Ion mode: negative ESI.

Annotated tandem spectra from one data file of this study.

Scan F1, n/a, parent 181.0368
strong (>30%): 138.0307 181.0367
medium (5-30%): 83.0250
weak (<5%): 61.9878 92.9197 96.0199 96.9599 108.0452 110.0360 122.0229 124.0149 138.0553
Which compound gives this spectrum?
1-methyluric acid, C6H6N4O3, [M-H]-, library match (level 2). SMILES Cn1c(O)nc2[nH]c(O)nc2c1=O.
Peak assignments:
- 83.0250: C3H3N2O- (C3H2N2O2 lost)
- 96.0199: C3H2N3O- (C3H3NO2 lost)
- 110.0360: C4H4N3O- (C2HNO2 lost)
- 124.0149: C4H2N3O2- (C2H3NO lost)
- 138.0307: C5H4N3O2- (HNCO lost)
- 181.0367: C6H5N4O3- (precursor)

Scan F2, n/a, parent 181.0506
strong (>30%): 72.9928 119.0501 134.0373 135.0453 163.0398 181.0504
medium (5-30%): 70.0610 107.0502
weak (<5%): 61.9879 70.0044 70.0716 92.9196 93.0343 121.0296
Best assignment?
Level 2: Hydroxyphenyllactic acid | C9H10O4 | [M-H]- | c1cc(O)ccc1CC(O)C(=O)O The spectrum does not separate it from 4-Hydroxyphenyllactic acid (CC(O)(C(=O)O)c1ccc(O)cc1).
Peak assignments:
- 72.9928: C2HO3- (C7H8O lost)
- 93.0343: C6H5O- (C3H4O3 lost)
- 107.0502: C7H7O- (C2H2O3 lost)
- 119.0501: C8H7O- (CH2O3 lost)
- 134.0373: C8H6O2-•
- 135.0453: C8H7O2- (CH2O2 lost)
- 163.0398: C9H7O3- (H2O lost)
- 181.0504: C9H9O4- (precursor)

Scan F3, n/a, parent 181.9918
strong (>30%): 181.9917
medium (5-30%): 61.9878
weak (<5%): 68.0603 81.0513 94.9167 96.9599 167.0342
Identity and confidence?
Composition C7H4NO3S-; not identified further. Confidence 0.98.

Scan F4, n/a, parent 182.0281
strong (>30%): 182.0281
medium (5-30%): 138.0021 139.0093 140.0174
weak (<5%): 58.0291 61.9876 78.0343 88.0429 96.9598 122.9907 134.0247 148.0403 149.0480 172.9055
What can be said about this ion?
Composition C8H8NO2S-; not identified further. Confidence 1.00.
Peak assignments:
- 58.0291: C2H4NO- (C6H4OS lost)
- 78.0343: C5H4N- (C3H4O2S lost)
- 134.0247: C7H4NO2- (CH4S lost)
- 138.0021: C6H4NOS- (C2H4O lost)
- 139.0093: C6H5NOS-•
- 140.0174: C6H6NOS- (C2H2O lost)
- 148.0403: C8H6NO2- (H2S lost)
- 182.0281: C8H8NO2S- (precursor)

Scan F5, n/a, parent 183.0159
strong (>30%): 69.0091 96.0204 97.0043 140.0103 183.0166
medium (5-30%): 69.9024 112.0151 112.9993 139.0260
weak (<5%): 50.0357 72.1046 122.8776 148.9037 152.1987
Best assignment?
Ion C5H3N4O4-, likely [M-H]- of C5H4N4O4; structure open. Confidence 1.00.
Chance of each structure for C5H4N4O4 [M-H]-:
- 5-Hydroxyisourate, O=C1N=C(O)C2(O)NC(O)=NC2=N1, p=0.30
- 1,3,6,8-Tetraazaspiro[4.4]nonane-2,4,7,9-tetrone, O=C1NC(=O)C2(N1)NC(=O)NC2=O, p=0.16
- 1-hydroxy-7,9-dihydro-3H-purine-2,6,8-trione, O=c1[nH]c2[nH]c(=O)n(O)c(=O)c2[nH]1, p=0.09
- O=C1NC(=O)C23NC(=O)NC2(N1)O3, p=0.07
- 8,8-dihydroxy-3H-purine-2,6-dione, O=c1[nH]c(=O)c2c([nH]1)=NC(O)(O)N=2, p=0.06
- other, p=0.32
Peak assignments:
- 69.0091: C2HN2O- (C3H2N2O3 lost)
- 96.0204: C3H2N3O- (C2HNO3 lost)
- 97.0043: C3HN2O2- (C2H2N2O2 lost)
- 112.0151: C3H2N3O2- (C2HNO2 lost)
- 112.9993: C3HN2O3- (C2H2N2O lost)
- 139.0260: C4H3N4O2- (CO2 lost)
- 140.0103: C4H2N3O3- (HNCO lost)
- 183.0166: C5H3N4O4- (precursor)

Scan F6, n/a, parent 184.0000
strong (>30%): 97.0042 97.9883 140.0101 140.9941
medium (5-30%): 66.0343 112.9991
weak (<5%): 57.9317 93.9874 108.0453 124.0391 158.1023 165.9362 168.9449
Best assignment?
Ion C5H2N3O5-, likely [M-H]- of C5H3N3O5; structure open. Confidence 0.98.
Chance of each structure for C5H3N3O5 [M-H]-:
- O=C=NC1(O)C(=O)NC(=O)NC1=O (in silico), p=0.07
- O=C1NC(=O)C2(N1)OC(=O)NC2=O (in silico), p=0.03
- other, p=0.90
Peak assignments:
- 97.0042: C3HN2O2- (C2HNO3 lost)
- 97.9883: C3NO3- (C2H2N2O2 lost)
- 112.9991: C3HN2O3- (C2HNO2 lost)
- 140.0101: C4H2N3O3- (CO2 lost)
- 140.9941: C4HN2O4- (HNCO lost)

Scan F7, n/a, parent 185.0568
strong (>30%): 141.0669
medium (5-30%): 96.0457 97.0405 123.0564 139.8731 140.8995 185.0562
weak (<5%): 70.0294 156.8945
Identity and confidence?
Ion C7H9N2O4-, likely [M-H]- of C7H10N2O4; structure open. Confidence 0.91.
Chance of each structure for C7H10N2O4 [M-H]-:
- O=C(O)CCC1NC(=O)CNC1=O, p=0.51
- aspartyl-alanyl-diketopiperazine, CC1NC(=O)C(CC(=O)O)NC1=O, p=0.13
- O=C(O)CCC1NCC(=O)NC1=O (in silico), p=0.03
- other, p=0.33
Peak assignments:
- 96.0457: C5H6NO- (C2H3NO3 lost)
- 97.0405: C4H5N2O- (C3H4O3 lost)
- 123.0564: C6H7N2O- (CH2O3 lost)
- 141.0669: C6H9N2O2- (CO2 lost)
- 185.0562: C7H9N2O4- (precursor)

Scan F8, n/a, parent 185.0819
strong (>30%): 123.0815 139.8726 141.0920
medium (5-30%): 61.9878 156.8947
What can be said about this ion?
Composition C9H13O4-; not identified further. Confidence 0.99.
Peak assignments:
- 123.0815: C8H11O- (CH2O3 lost)
- 141.0920: C8H13O2- (CO2 lost)

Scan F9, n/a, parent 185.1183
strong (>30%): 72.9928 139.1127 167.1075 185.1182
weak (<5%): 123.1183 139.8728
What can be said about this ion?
Composition C10H17O3-; not identified further. Confidence 1.00.
Peak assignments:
- 72.9928: C2HO3- (C8H16 lost)
- 139.1127: C9H15O- (CH2O2 lost)
- 167.1075: C10H15O2- (H2O lost)
- 185.1182: C10H17O3- (precursor)

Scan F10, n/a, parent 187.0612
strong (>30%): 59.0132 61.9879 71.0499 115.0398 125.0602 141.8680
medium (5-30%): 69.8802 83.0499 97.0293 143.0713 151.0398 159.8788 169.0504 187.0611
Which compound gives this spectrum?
Composition C8H11O5-; not identified further. Confidence 1.00.
Peak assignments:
- 59.0132: C2H3O2- (C6H8O3 lost)
- 71.0499: C4H7O- (C4H4O4 lost)
- 83.0499: C5H7O- (C3H4O4 lost)
- 97.0293: C5H5O2- (C3H6O3 lost)
- 115.0398: C5H7O3- (C3H4O2 lost)
- 125.0602: C7H9O2- (CH2O3 lost)
- 143.0713: C7H11O3- (CO2 lost)
- 151.0398: C8H7O3- (2 H2O lost)
- 169.0504: C8H9O4- (H2O lost)
- 187.0611: C8H11O5- (precursor)

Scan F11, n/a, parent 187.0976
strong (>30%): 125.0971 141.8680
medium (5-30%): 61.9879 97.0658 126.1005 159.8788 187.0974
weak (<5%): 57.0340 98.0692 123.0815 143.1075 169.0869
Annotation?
Ion C9H15O4-, likely [M-H]- of C9H16O4; structure open. Confidence 0.90.
Chance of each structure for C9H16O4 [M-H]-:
- Azelaic acid, O=C(O)CCCCCCCC(=O)O, p=0.30
- other, p=0.70
Peak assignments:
- 97.0658: C6H9O- (C3H6O3 lost)
- 125.0971: C8H13O- (CH2O3 lost)
- 187.0974: C9H15O4- (precursor)

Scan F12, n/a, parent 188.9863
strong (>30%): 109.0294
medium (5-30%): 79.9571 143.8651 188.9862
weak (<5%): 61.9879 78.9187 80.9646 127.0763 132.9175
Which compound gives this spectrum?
Ion C6H5O5S-, likely [M-H]- of C6H6O5S; structure open. Confidence 0.99.
Chance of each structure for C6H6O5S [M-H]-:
- Pyrocatechol sulfate, O=S(=O)(O)Oc1ccccc1O, p=0.33
- Quinol sulfate, O=S(=O)(O)Oc1ccc(O)cc1, p=0.05
- other, p=0.62
Peak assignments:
- 109.0294: C6H5O2- (SO3 lost)
- 188.9862: C6H5O5S- (precursor)

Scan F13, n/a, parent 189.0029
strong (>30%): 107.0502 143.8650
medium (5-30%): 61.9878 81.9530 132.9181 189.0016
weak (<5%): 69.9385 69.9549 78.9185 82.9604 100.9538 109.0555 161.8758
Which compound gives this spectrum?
Unassigned.

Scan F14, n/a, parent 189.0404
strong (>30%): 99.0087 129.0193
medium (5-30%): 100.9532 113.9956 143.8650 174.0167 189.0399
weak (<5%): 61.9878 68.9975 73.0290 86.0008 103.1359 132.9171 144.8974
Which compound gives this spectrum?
Composition C7H9O6-; not identified further. Confidence 1.00.
Peak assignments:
- 99.0087: C4H3O3- (C3H6O3 lost)
- 129.0193: C5H5O4- (C2H4O2 lost)
- 174.0167: C6H6O6-•
- 189.0399: C7H9O6- (precursor)

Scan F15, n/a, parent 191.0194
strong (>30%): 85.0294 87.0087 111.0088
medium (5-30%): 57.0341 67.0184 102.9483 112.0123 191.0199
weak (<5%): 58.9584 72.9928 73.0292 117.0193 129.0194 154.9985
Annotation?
Citric acid, C6H8O7, [M-H]-, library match (level 2). SMILES O=C(O)CC(O)(CC(=O)O)C(=O)O.
Peak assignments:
- 57.0341: C3H5O- (C3H2O6 lost)
- 67.0184: C4H3O- (C2H4O6 lost)
- 85.0294: C4H5O2- (C2H2O5 lost)
- 87.0087: C3H3O3- (C3H4O4 lost)
- 111.0088: C5H3O3- (CH4O4 lost)
- 129.0194: C5H5O4- (CH2O3 lost)
- 191.0199: C6H7O7- (precursor)

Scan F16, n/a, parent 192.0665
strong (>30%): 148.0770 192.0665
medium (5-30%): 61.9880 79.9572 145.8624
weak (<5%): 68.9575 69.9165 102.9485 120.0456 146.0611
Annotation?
Ion C10H10NO3-, likely [M-H]- of C10H11NO3; structure open. Confidence 0.98.
Chance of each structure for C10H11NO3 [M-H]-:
- N-Benzoyl-DL-alanine, CC(NC(=O)c1ccccc1)C(=O)O, p=0.32
- 4-Methylhippuric acid, Cc1ccc(C(=O)NCC(=O)O)cc1, p=0.06
- other, p=0.62
Peak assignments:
- 148.0770: C9H10NO- (CO2 lost)
- 192.0665: C10H10NO3- (precursor)

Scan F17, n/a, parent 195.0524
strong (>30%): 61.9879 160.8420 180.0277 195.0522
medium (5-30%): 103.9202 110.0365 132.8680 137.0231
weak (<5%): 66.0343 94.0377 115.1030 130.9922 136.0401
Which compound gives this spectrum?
Composition C7H7N4O3-; not identified further. Confidence 0.99.
Peak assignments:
- 110.0365: C4H4N3O- (C3H3NO2 lost)
- 137.0231: C5H3N3O2-•
- 195.0522: C7H7N4O3- (precursor)

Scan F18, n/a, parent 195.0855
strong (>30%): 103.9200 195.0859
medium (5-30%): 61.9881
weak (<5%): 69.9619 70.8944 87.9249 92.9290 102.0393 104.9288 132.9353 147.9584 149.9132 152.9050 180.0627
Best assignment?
Unknown.

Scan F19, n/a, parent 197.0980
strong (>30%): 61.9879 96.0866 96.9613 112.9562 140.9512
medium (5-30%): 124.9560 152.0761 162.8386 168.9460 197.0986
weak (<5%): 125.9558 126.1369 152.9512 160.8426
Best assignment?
Unknown.

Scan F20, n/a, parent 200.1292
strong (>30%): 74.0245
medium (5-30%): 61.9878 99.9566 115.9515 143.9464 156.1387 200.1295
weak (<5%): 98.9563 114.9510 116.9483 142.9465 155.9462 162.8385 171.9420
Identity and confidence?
Composition C10H18NO3-; not identified further. Confidence 1.00.
Peak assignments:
- 74.0245: C2H4NO2- (C8H14O lost)
- 156.1387: C9H18NO- (CO2 lost)
- 200.1295: C10H18NO3- (precursor)

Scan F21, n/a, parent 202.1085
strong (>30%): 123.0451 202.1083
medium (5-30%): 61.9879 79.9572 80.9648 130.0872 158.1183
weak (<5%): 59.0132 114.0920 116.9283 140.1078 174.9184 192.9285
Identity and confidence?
Composition C9H16NO4-; not identified further. Confidence 0.99.
Peak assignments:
- 123.0451: C7H7O2- (C2H9NO2 lost)
- 130.0872: C6H12NO2- (C3H4O2 lost)
- 158.1183: C8H16NO2- (CO2 lost)
- 202.1083: C9H16NO4- (precursor)

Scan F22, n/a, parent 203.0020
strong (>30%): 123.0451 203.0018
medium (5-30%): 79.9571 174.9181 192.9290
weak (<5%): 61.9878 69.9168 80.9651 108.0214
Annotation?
Ion C7H7O5S-, likely [M-H]- of C7H8O5S; structure open. Confidence 0.99.
Peak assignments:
- 80.9651: HO3S- (C7H6O2 lost)
- 123.0451: C7H7O2- (SO3 lost)
- 203.0018: C7H7O5S- (precursor)

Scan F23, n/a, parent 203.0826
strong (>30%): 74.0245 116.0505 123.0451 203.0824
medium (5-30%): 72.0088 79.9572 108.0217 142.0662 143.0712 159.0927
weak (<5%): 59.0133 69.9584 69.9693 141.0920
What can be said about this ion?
Level 3: C11H12N2O2 | [M-H]- | Tryptophan or isomer | NC(Cc1c[nH]c2ccccc12)C(=O)O.
Peak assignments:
- 72.0088: C2H2NO2- (C9H9N lost)
- 74.0245: C2H4NO2- (C9H7N lost)
- 116.0505: C8H6N- (C3H5NO2 lost)
- 142.0662: C10H8N- (CH3NO2 lost)
- 159.0927: C10H11N2- (CO2 lost)
- 203.0824: C11H11N2O2- (precursor)

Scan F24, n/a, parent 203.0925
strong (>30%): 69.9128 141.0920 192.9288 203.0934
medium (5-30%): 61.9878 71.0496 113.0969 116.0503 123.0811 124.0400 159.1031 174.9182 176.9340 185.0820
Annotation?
Composition C9H15O5-; not identified further. Confidence 1.00.
Peak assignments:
- 71.0496: C4H7O- (C5H8O4 lost)
- 113.0969: C7H13O- (C2H2O4 lost)
- 123.0811: C8H11O- (CH4O4 lost)
- 141.0920: C8H13O2- (CH2O3 lost)
- 159.1031: C8H15O3- (CO2 lost)
- 185.0820: C9H13O4- (H2O lost)
- 203.0934: C9H15O5- (precursor)

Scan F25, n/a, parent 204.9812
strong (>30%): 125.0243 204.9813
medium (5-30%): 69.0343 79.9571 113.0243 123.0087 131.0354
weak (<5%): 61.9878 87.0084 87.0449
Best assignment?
Ion C6H5O6S-, likely [M-H]- of C6H6O6S; structure open. Confidence 0.96.
Chance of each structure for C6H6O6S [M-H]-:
- Pyrogallol-2-O-sulfate, O=S(=O)(O)Oc1c(O)cccc1O, p=0.06
- 4-hydroxycatechol sulfate, O=S(=O)(O)Oc1cc(O)ccc1O, p=0.06
- Pyrogallol-1-O-sulphate, O=S(=O)(O)Oc1cccc(O)c1O, p=0.04
- (3,4-dihydroxyphenyl) hydrogen sulfate, O=S(=O)(O)Oc1ccc(O)c(O)c1 (in silico), p=0.04
- other, p=0.80
Peak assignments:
- 69.0343: C4H5O- (C2O5S lost)
- 113.0243: C5H5O3- (CO3S lost)
- 125.0243: C6H5O3- (SO3 lost)
- 204.9813: C6H5O6S- (precursor)

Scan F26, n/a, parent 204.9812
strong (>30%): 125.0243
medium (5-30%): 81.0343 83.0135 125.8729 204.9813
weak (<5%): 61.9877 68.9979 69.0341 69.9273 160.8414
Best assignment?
Ion C6H5O6S-, likely [M-H]- of C6H6O6S; structure open. Confidence 0.98.
Peak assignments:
- 81.0343: C5H5O- (CO5S lost)
- 83.0135: C4H3O2- (C2H2O4S lost)
- 125.0243: C6H5O3- (SO3 lost)
- 204.9813: C6H5O6S- (precursor)

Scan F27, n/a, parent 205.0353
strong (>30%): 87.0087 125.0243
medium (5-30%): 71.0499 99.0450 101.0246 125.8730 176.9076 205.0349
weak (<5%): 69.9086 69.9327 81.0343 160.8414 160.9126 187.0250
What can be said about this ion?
Putatively 2-methylcitrate (C7H10O7, [M-H]-): CC(C(=O)O)C(O)(CC(=O)O)C(=O)O.
Peak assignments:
- 71.0499: C4H7O- (C3H2O6 lost)
- 81.0343: C5H5O- (C2H4O6 lost)
- 87.0087: C3H3O3- (C4H6O4 lost)
- 99.0450: C5H7O2- (C2H2O5 lost)
- 101.0246: C4H5O3- (C3H4O4 lost)
- 125.0243: C6H5O3- (CH4O4 lost)
- 205.0349: C7H9O7- (precursor)

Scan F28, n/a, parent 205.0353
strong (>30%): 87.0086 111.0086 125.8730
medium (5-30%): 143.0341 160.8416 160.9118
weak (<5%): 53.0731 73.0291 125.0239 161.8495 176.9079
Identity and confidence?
Ion C7H9O7-, likely [M-H]- of C7H10O7; structure open. Confidence 0.99.
Chance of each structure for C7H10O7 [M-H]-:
- 3-Hydroxy-3-(methoxycarbonyl)pentanedioic acid, COC(=O)C(O)(CC(=O)O)CC(=O)O, p=0.12
- 2-hydroxy-2-(2-methoxy-2-oxoethyl)butanedioic acid, COC(=O)CC(O)(CC(=O)O)C(=O)O, p=0.07
- 2-methoxypropane-1,2,3-tricarboxylic acid, COC(CC(=O)O)(CC(=O)O)C(=O)O, p=0.03
- other, p=0.78
Peak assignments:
- 87.0086: C3H3O3- (C4H6O4 lost)
- 111.0086: C5H3O3- (C2H6O4 lost)
- 125.0239: C6H5O3- (CH4O4 lost)
- 143.0341: C6H7O4- (CH2O3 lost)

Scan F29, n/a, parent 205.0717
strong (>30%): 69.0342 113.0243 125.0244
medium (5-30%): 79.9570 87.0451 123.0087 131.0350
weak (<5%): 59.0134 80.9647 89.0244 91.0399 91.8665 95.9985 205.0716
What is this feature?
Composition C8H13O6-; not identified further. Confidence 1.00.
Peak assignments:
- 69.0342: C4H5O- (C4H8O5 lost)
- 87.0451: C4H7O2- (C4H6O4 lost)
- 91.0399: C3H7O3- (C5H6O3 lost)
- 113.0243: C5H5O3- (C3H8O3 lost)
- 125.0244: C6H5O3- (C2H8O3 lost)
- 131.0350: C5H7O4- (C3H6O2 lost)
- 205.0716: C8H13O6- (precursor)

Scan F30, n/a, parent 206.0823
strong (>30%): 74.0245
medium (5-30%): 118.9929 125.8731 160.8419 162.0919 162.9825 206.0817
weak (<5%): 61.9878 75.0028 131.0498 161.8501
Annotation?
Ion C11H12NO3-, likely [M-H]- of C11H13NO3; structure open. Likely class: Carboxylic acids and derivatives. Confidence 0.99.
Chance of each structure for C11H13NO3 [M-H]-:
- Phenylpropionylglycine, O=C(O)CNC(=O)CCc1ccccc1, p=0.24
- other, p=0.76
Peak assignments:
- 74.0245: C2H4NO2- (C9H8O lost)
- 162.0919: C10H12NO- (CO2 lost)
- 206.0817: C11H12NO3- (precursor)

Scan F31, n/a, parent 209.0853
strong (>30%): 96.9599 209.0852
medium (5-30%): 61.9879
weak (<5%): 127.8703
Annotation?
Composition C8H17O4S-; not identified further. Likely class: Organic sulfuric acids and derivatives. Confidence 0.95.
Peak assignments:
- 96.9599: HO4S- (C8H16 lost)
- 209.0852: C8H17O4S- (precursor)

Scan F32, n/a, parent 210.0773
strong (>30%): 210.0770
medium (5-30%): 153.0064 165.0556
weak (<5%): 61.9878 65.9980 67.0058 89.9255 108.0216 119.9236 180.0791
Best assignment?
Composition C10H12NO4-; not identified further. Confidence 1.00.
Peak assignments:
- 65.9980: C3NO- (C7H12O3 lost)
- 108.0216: C6H4O2-•
- 165.0556: C9H9O3- (CH3NO lost)
- 210.0770: C10H12NO4- (precursor)

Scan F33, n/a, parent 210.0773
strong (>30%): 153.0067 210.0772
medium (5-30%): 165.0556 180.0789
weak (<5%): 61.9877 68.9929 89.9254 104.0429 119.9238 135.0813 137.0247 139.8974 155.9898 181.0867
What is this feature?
Ion C10H12NO4-, likely [M-H]- of C10H13NO4; structure open. Confidence 0.98.
Peak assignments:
- 165.0556: C9H9O3- (CH3NO lost)
- 210.0772: C10H12NO4- (precursor)
